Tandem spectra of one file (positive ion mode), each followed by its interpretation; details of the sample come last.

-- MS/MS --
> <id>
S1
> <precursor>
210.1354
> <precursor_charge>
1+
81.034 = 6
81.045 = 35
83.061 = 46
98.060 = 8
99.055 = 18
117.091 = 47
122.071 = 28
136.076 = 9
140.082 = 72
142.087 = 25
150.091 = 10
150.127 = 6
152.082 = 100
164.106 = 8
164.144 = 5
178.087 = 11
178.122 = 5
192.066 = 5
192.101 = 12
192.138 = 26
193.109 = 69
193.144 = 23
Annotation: C9H16N5O+; most likely C9H15N5O as [M+H]+. No structure assigned. Confidence 0.83. Retention 209 s.

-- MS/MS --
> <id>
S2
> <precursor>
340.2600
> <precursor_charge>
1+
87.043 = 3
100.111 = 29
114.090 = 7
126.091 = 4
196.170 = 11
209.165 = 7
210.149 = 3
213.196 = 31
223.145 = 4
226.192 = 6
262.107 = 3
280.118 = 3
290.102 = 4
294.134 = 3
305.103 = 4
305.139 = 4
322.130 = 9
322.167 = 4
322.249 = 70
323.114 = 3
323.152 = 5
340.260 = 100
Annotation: C18H34N3O3+; most likely C18H33N3O3 as [M+H]+. No structure assigned. Confidence 0.91. Retention 239 s.
Possible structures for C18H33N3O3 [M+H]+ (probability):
  O=C1CCCCCNC(=O)CCCCC(=O)NCCCCCCN1 (in silico): 0.17
  O=C1CCCCCNC(=O)CCCCCNC(=O)CCCCCN1: 0.12
  none of these: 0.71

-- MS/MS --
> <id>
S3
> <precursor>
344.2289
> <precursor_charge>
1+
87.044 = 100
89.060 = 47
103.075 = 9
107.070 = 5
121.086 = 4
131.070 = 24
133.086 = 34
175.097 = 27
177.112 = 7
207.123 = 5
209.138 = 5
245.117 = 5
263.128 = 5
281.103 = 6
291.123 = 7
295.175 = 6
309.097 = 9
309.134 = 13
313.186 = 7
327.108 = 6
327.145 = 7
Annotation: C14H34NO8+; most likely C14H30O8 as [M+NH4]+. No structure assigned. Class: Organooxygen compounds. Confidence 0.92. Retention 238 s.
Possible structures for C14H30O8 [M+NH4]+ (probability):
  heptaethylene glycol, OCCOCCOCCOCCOCCOCCOCCO: 0.18
  COC(COCCOCCOCCOCCOCCO)OC (in silico): 0.10
  none of these: 0.72

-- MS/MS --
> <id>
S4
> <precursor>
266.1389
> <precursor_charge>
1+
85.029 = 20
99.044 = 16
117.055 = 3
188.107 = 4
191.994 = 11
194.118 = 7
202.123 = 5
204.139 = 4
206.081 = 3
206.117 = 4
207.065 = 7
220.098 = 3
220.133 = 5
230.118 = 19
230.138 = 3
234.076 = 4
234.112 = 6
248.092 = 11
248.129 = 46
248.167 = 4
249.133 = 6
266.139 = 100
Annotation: Composition C14H20NO4+; not identified further. Confidence 1.00. Retention 211 s.

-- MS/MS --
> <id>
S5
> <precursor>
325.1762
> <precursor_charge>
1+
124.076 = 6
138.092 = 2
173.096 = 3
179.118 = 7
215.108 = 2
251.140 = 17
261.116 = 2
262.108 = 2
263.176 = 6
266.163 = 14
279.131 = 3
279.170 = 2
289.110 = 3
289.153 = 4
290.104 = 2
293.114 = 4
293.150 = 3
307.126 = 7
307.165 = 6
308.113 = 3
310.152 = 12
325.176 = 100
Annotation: Ion formula probably C16H25N2O5+. Confidence 0.69. Retention 213 s.

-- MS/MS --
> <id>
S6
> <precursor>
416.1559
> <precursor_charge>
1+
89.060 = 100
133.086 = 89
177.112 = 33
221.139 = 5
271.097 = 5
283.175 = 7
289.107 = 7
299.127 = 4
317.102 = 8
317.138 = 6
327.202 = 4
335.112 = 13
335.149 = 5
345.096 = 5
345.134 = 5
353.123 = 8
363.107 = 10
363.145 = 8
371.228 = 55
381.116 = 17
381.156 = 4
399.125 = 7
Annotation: C18H26NO10+; most likely C18H22O10 as [M+NH4]+. No structure assigned. Confidence 0.98. Retention 212 s.

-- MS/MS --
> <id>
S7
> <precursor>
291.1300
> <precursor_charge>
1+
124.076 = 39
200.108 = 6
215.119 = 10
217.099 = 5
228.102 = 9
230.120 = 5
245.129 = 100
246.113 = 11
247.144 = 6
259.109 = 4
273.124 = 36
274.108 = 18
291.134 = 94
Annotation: No annotation. Retention 237 s.

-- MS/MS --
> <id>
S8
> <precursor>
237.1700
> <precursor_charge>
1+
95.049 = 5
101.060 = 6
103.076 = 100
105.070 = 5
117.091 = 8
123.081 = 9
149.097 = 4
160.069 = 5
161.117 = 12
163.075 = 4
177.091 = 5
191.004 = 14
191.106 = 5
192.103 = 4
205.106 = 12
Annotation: C11H25O5+; most likely C11H24O5 as [M+H]+. No structure assigned. Class: Organooxygen compounds. Confidence 0.96. Retention 236 s.

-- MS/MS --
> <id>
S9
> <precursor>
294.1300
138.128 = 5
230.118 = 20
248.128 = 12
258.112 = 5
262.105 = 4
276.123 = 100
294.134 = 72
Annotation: Unknown. Retention 210 s.

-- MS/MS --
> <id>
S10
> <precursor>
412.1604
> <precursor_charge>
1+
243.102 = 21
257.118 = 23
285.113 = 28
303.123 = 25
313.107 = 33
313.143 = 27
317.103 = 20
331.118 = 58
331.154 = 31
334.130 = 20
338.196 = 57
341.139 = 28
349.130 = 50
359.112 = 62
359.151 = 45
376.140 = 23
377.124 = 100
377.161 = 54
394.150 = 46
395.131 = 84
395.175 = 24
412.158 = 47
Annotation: Composition C19H26NO9+; not identified further. Confidence 0.99. Retention 234 s.

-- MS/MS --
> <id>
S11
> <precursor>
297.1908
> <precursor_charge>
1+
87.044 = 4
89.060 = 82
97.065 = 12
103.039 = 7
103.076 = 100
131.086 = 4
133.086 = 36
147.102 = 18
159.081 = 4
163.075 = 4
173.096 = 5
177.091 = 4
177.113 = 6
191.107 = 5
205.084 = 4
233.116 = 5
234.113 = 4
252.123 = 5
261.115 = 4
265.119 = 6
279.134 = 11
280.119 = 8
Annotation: C13H29O7+; most likely C13H28O7 as [M+H]+. No structure assigned. Confidence 0.99. Retention 218 s.
Possible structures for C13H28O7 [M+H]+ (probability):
  hexaethylene glycol monomethyl ether, COCCOCCOCCOCCOCCOCCO: 0.46
  none of these: 0.54

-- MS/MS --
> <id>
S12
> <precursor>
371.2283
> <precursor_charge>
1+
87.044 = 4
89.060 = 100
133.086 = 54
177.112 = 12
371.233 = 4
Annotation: Composition C16H35O9+; not identified further. Class: Organooxygen compounds. Confidence 0.99. Retention 214 s.

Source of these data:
Source given for the study: environmental samples
MS platform: Q Exactive
Setting: coral reef, Moorea
Material: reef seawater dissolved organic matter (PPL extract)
Extract: solid-phase extraction (PPL)
Title: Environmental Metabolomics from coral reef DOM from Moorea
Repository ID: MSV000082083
